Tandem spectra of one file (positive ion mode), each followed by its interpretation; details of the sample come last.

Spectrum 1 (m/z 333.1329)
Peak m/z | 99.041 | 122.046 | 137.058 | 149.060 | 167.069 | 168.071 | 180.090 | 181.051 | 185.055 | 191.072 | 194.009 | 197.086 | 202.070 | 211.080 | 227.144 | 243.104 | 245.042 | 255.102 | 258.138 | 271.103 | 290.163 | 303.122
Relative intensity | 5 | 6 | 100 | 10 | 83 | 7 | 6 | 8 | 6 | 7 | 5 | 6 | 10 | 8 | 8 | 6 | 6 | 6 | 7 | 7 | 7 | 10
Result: Fragments: 303.122 C17H19O5+, 167.069 C9H11O3+, 137.058 C8H9O2+. The ion is C18H21O6+. tR 1.7 min.

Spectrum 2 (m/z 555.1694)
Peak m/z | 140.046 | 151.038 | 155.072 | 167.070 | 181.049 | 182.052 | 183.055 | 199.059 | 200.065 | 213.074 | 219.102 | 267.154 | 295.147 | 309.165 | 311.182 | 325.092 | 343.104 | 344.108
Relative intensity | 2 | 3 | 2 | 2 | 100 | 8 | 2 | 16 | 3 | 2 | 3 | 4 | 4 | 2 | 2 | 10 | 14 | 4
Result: C25H31O14+; most likely C25H30O14 as [M+H]+. No structure assigned. Likely class: Tannins. tR 2.6 min.

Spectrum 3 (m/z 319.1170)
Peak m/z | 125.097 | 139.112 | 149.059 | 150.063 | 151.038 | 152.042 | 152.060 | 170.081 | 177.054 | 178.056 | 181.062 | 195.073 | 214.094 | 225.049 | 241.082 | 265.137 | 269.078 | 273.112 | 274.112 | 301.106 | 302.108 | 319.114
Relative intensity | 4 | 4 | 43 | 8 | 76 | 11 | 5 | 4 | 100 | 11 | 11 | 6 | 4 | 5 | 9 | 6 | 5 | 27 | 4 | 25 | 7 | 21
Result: Fragment formulas: 301.106 C17H17O5+, 273.112 C16H17O4+, 269.078 C16H13O4+, 177.054 C10H9O3+, 151.038 C8H7O3+, 149.059 C9H9O2+. C17H19O6+; most likely C17H18O6 as [M+H]+. No structure assigned. tR 2.7 min.
Candidates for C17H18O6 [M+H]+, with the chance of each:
- 41% COc1cc(C(=O)C(CO)c2ccc(O)c(OC)c2)ccc1O
- 18% Erone, COc1cc(C(=O)C(CO)Oc2ccccc2OC)ccc1O
- 7% COc1ccc(C(=O)C(O)Cc2ccc(O)c(OC)c2)c(O)c1
- 4% COc1ccc(O)c(C(=O)C(CO)c2ccc(OC)c(O)c2)c1
- 30% none of these

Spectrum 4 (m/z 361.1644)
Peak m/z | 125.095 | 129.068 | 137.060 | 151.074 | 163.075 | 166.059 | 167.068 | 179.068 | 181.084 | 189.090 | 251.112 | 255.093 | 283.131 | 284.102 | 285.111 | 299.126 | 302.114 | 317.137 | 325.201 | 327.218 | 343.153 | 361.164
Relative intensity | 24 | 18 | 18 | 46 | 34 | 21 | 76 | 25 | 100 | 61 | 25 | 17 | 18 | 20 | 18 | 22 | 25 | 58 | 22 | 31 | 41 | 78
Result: Fragment formulas: 343.153 C20H23O5+, 317.137 C18H21O5+, 189.090 C12H13O2+, 181.084 C10H13O3+, 167.068 C9H11O3+, 151.074 C9H11O2+. The ion is C20H25O6+. tR 3.2 min.

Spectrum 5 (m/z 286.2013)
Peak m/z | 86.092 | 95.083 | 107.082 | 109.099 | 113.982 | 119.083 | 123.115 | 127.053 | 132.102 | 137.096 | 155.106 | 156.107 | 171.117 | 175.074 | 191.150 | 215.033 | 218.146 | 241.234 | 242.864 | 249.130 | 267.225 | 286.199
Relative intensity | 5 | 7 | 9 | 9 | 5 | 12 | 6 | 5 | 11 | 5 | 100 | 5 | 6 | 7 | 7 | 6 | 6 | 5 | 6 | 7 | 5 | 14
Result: Fragments: 171.117 C13H15+, 155.106 C9H15O2+, 132.102 C6H14NO2+, 127.053 C10H7+. The ion is C15H28NO4+. tR 4.3 min.

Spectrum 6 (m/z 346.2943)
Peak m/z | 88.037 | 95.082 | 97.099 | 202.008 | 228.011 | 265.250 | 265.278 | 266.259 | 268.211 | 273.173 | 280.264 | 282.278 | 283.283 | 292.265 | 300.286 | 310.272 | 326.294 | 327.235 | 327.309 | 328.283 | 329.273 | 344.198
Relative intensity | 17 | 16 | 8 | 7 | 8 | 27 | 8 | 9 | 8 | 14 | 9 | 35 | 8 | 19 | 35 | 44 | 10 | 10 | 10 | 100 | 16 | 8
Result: Assigned ions: 328.283 C19H38NO3+, 310.272 C19H36NO2+, 282.278 C18H36NO+. The ion is C19H40NO4+. tR 5.8 min.
